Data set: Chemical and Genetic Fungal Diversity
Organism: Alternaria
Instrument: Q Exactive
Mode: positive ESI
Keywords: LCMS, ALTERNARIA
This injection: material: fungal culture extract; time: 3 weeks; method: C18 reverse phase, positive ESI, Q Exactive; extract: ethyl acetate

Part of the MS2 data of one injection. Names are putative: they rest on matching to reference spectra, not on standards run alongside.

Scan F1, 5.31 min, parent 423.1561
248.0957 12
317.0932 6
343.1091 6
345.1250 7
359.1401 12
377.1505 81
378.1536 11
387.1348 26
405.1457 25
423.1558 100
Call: C22H28ClO6+; most likely C22H27ClO6 as [M+H]+. No structure assigned. (p = 0.95).
Peak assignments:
  248.0957 C15H17ClO+•
  317.0932 C18H18ClO3+
  343.1091 C20H20ClO3+ loss of C2H8O3
  345.1250 C20H22ClO3+ loss of C2H6O3
  359.1401 C21H24ClO3+ loss of CH2O2 + H2O
  377.1505 C21H26ClO4+ loss of CH2O2
  387.1348 C22H24ClO4+ loss of 2 H2O
  405.1457 C22H26ClO5+ loss of H2O
  423.1558 C22H28ClO6+ (precursor)

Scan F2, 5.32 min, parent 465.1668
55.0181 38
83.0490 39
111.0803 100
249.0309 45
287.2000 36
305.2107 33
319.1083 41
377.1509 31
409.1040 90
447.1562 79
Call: C24H30ClO7+; most likely C24H29ClO7 as [M+H]+. No structure assigned. (p = 0.98).
Peak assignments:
  55.0181 C3H3O+
  83.0490 C5H7O+
  111.0803 C7H11O+
  249.0309 C13H10ClO3+
  287.2000 C19H27O2+
  319.1083 C18H20ClO3+
  377.1509 C21H26ClO4+ loss of C3H4O3
  409.1040 C20H22ClO7+ loss of C4H8
  447.1562 C24H28ClO6+ loss of H2O

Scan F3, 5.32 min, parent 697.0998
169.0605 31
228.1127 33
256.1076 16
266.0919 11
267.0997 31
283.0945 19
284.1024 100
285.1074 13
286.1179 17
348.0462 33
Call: Level 3: C30H28N6O6S4 | [M+H]+ | Chaetocin or isomer | c1cccc2c1NC1N3C(=O)C4(CO)SSC3(CC21C12CC35SSC(CO)(C(=O)N3C1Nc1ccccc12)N(C)C5=O)C(=O)N4C

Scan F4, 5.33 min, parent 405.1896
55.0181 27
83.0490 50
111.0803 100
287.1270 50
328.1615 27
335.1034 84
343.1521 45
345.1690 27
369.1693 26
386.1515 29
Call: C22H29O7+; most likely C22H28O7 as [M+H]+. No structure assigned. (p = 0.92).
Peak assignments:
  55.0181 C3H3O+
  83.0490 C5H7O+
  111.0803 C7H11O+
  287.1270 C17H19O4+
  343.1521 C20H23O5+ loss of C2H6O2
  345.1690 C20H25O5+ loss of C2H4O2
  369.1693 C22H25O5+ loss of 2 H2O

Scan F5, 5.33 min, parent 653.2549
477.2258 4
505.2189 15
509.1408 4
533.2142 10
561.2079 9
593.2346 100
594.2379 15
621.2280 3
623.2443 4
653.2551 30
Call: C33H42NaO12+; most likely C33H42O12 as [M+Na]+. No structure assigned. (p = 0.96).
Peak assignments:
  505.2189 C28H34NaO7+
  561.2079 C30H34NaO9+ loss of C3H8O3
  593.2346 C31H38NaO10+ loss of C2H4O2
  623.2443 C32H40NaO11+ loss of CH2O
  653.2551 C33H42NaO12+ (precursor)

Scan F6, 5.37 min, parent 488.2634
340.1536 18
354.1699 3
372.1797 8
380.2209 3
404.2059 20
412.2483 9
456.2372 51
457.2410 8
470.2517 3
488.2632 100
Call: Formula only (level 4): C27H37NO7, [M+H]+.
Peak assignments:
  340.1536 C20H22NO4+
  354.1699 C21H24NO4+
  372.1797 C21H26NO5+
  380.2209 C24H30NO3+
  404.2059 C22H30NO6+ loss of C5H8O
  412.2483 C25H34NO4+ loss of C2H4O3
  456.2372 C26H34NO6+ loss of CH4O
  470.2517 C27H36NO6+ loss of H2O
  488.2632 C27H38NO7+ (precursor)

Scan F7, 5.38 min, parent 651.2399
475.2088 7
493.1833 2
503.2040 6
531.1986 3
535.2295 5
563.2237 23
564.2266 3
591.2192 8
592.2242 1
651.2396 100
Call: C33H40NaO12+; most likely C33H40O12 as [M+Na]+. No structure assigned. (p = 0.94).
Peak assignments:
  475.2088 C27H32NaO6+
  535.2295 C29H36NaO8+
  563.2237 C30H36NaO9+ loss of C3H4O3
  591.2192 C31H36NaO10+ loss of C2H4O2
  651.2396 C33H40NaO12+ (precursor)

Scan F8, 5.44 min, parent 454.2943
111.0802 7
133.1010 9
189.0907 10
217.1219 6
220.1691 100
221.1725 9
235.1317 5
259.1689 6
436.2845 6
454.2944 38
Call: Composition C28H40NO4+; not identified further. (p = 0.95).
Peak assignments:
  111.0802 C7H11O+
  133.1010 C10H13+
  189.0907 C12H13O2+
  217.1219 C14H17O2+
  220.1691 C14H22NO+
  235.1317 C14H19O3+
  259.1689 C17H23O2+
  436.2845 C28H38NO3+ loss of H2O
  454.2944 C28H40NO4+ (precursor)
